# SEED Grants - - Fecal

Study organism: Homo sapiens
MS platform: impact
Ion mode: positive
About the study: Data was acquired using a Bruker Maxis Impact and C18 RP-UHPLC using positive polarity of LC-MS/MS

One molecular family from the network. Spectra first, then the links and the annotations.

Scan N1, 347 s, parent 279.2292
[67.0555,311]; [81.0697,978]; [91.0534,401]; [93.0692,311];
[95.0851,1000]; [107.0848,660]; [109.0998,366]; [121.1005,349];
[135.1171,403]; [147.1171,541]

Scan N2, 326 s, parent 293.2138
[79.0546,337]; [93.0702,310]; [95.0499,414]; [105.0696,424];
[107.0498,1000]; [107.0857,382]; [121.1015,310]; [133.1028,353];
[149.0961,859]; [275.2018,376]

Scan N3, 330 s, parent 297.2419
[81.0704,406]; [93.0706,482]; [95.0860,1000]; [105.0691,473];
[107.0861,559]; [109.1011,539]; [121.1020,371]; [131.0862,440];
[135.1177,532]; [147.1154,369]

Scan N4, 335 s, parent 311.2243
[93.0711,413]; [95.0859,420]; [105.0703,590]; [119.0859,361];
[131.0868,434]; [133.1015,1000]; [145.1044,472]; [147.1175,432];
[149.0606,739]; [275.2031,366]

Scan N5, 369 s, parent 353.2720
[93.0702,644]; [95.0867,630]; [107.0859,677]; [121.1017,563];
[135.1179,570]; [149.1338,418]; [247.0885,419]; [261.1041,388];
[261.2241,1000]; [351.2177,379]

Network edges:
N3 - N1: 18.0128 (+H2O)
N4 - N3: 13.9824 (+O -H2)
N5 - N3: 56.0301 (+C3H4O)
N4 - N2: 18.0105 (+H2O)

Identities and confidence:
N1: C18H32O3, [M+H-H2O]+: FA 18:2;O or an isomer (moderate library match).
N3: Ion formula C18H33O3+; adduct and structure open.
N4: Fragment formulas: 149.0606 C9H9O2+, 147.1175 C11H15+, 133.1015 C10H13+, 131.0868 C10H11+, 105.0703 C8H9+, 95.0859 C7H11+. Ion formula probably C18H31O4+.
N5: Ion C21H37O4+, likely [M+H]+ of C21H36O4; structure open. Class: Fatty Acyls.
N2: Ion formula C18H29O3+; adduct and structure open.
